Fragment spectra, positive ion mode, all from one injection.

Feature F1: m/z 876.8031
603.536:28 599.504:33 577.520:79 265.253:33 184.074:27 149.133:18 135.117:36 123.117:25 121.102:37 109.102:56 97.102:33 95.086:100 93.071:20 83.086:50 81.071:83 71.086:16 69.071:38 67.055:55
Lipid: TG 52:2 (C55H102O6, [M+NH4]+). RT = 4161 s.
Annotated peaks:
  67.055 = C5H7+
  69.071 = C5H9+
  71.086 = C5H11+
  81.071 = C6H9+
  83.086 = C6H11+
  93.071 = C7H9+
  95.086 = C7H11+
  97.102 = C7H13+
  109.102 = C8H13+
  121.102 = C9H13+
  123.117 = C9H15+
  149.133 = C11H17+
  265.253 = C18H33O+
  577.520 = C37H69O4+
  603.536 = C39H71O4+

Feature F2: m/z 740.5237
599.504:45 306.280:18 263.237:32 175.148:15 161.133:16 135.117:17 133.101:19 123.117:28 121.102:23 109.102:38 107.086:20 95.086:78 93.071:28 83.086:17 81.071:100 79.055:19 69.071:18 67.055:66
phosphatidylethanolamine; PE 36:4; C41H74NO8P; [M+H]+. RT = 4162 s.
Annotated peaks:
  67.055 = C5H7+
  69.071 = C5H9+
  79.055 = C6H7+
  81.071 = C6H9+
  83.086 = C6H11+
  93.071 = C7H9+
  95.086 = C7H11+
  107.086 = C8H11+
  109.102 = C8H13+
  121.102 = C9H13+
  123.117 = C9H15+
  133.101 = C10H13+
  161.133 = C12H17+
  175.148 = C13H19+
  263.237 = C18H31O+
  306.280 = C20H36NO+
  599.504 = C39H67O4+ (C2H8NO4P lost)

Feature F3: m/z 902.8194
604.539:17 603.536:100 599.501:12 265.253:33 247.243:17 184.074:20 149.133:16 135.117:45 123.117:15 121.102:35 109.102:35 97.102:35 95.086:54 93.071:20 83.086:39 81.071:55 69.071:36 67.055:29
triacylglycerol; TG 54:3; C57H104O6; [M+NH4]+. RT = 4198 s.
Annotated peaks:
  67.055 = C5H7+
  69.071 = C5H9+
  81.071 = C6H9+
  83.086 = C6H11+
  93.071 = C7H9+
  95.086 = C7H11+
  97.102 = C7H13+
  109.102 = C8H13+
  121.102 = C9H13+
  123.117 = C9H15+
  149.133 = C11H17+
  247.243 = C18H31+
  265.253 = C18H33O+
  603.536 = C39H71O4+

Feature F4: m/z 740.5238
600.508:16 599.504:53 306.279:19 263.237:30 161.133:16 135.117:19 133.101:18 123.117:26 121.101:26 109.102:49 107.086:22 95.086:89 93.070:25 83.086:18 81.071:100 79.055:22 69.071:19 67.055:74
PE 36:4, C41H74NO8P, [M+H]+; phosphatidylethanolamine by its class-specific fragments. RT = 4183 s.
Annotated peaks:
  67.055 = C5H7+
  69.071 = C5H9+
  79.055 = C6H7+
  81.071 = C6H9+
  83.086 = C6H11+
  93.070 = C7H9+
  95.086 = C7H11+
  107.086 = C8H11+
  109.102 = C8H13+
  121.101 = C9H13+
  123.117 = C9H15+
  133.101 = C10H13+
  161.133 = C12H17+
  263.237 = C18H31O+
  599.504 = C39H67O4+ (C2H8NO4P lost)

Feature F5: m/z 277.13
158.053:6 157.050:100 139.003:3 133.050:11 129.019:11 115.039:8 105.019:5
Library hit: Triethyl citrate; C12H20O7; [M+H]+; CCOC(=O)CC(O)(CC(=O)OCC)C(=O)OCC. RT = 4173 s.
Annotated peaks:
  105.019 = C3H5O4+ (C9H16O3 lost)
  115.039 = C5H7O3+ (C7H14O4 lost)
  129.019 = C5H5O4+ (C7H16O3 lost)
  133.050 = C5H9O4+ (C7H12O3 lost)
  157.050 = C7H9O4+ (C5H12O3 lost)

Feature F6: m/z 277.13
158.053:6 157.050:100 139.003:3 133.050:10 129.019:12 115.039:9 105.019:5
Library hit: Triethyl citrate; C12H20O7; [M+H]+; CCOC(=O)CC(O)(CC(=O)OCC)C(=O)OCC. RT = 4193 s.
Annotated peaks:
  105.019 = C3H5O4+ (C9H16O3 lost)
  115.039 = C5H7O3+ (C7H14O4 lost)
  129.019 = C5H5O4+ (C7H16O3 lost)
  133.050 = C5H9O4+ (C7H12O3 lost)
  157.050 = C7H9O4+ (C5H12O3 lost)

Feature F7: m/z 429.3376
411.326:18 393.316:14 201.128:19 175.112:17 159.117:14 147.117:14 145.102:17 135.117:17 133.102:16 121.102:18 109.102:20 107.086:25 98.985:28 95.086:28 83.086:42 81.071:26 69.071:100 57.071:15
Tentative: Ergosterol peroxide (C28H44O3, [M+H]+), CC(C)C(C)C=CC(C)C1CCC2C1(C)CCC1C23C=CC2(CC(O)CCC12C)OO3, or a close isomer. RT = 4200 s.
Annotated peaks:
  57.071 = C4H9+
  69.071 = C5H9+
  81.071 = C6H9+
  83.086 = C6H11+
  95.086 = C7H11+
  107.086 = C8H11+
  109.102 = C8H13+
  121.102 = C9H13+
  133.102 = C10H13+
  145.102 = C11H13+
  147.117 = C11H15+
  159.117 = C12H15+
  175.112 = C12H15O+
  393.316 = C28H41O+ (2 H2O lost)
  411.326 = C28H43O2+ (H2O lost)

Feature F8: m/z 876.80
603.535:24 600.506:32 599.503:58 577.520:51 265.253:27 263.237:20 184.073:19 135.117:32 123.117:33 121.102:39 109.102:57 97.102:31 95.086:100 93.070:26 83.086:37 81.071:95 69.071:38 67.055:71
Lipid: TG 52:2 (C55H102O6, [M+NH4]+). RT = 4182 s.
Annotated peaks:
  67.055 = C5H7+
  69.071 = C5H9+
  81.071 = C6H9+
  83.086 = C6H11+
  93.070 = C7H9+
  95.086 = C7H11+
  97.102 = C7H13+
  109.102 = C8H13+
  121.102 = C9H13+
  123.117 = C9H15+
  263.237 = C18H31O+
  265.253 = C18H33O+
  577.520 = C37H69O4+
  603.535 = C39H71O4+

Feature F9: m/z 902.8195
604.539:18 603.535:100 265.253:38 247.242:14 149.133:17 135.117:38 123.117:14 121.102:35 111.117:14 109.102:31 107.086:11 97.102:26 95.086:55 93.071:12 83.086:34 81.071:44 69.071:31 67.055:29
[M+NH4]+ of TG 54:3, C57H104O6 (rule-based lipid annotation). RT = 4177 s.
Annotated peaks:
  67.055 = C5H7+
  69.071 = C5H9+
  81.071 = C6H9+
  83.086 = C6H11+
  93.071 = C7H9+
  95.086 = C7H11+
  97.102 = C7H13+
  107.086 = C8H11+
  109.102 = C8H13+
  111.117 = C8H15+
  121.102 = C9H13+
  123.117 = C9H15+
  149.133 = C11H17+
  247.242 = C18H31+
  265.253 = C18H33O+
  603.535 = C39H71O4+

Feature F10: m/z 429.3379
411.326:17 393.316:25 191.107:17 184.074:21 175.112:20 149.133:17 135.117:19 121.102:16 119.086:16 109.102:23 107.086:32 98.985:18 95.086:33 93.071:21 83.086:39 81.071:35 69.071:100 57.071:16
[M+H]+, C28H44O3, CC(C)C(C)C=CC(C)C1CCC2C1(C)CCC1C23C=CC2(CC(O)CCC12C)OO3, Ergosterol peroxide [level 2]. RT = 4178 s.
Annotated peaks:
  57.071 = C4H9+
  69.071 = C5H9+
  81.071 = C6H9+
  83.086 = C6H11+
  93.071 = C7H9+
  95.086 = C7H11+
  107.086 = C8H11+
  109.102 = C8H13+
  119.086 = C9H11+
  121.102 = C9H13+
  149.133 = C11H17+
  175.112 = C12H15O+
  191.107 = C12H15O2+
  393.316 = C28H41O+ (2 H2O lost)
  411.326 = C28H43O2+ (H2O lost)

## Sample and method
Organism: Aspergillus aculeatus
Instrument: Q Exactive
Study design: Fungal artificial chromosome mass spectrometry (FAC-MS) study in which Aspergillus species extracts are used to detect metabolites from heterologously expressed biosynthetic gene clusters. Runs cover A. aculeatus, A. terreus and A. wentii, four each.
Study: FAC-MS A terreus
Tags: FAC-MS
Repository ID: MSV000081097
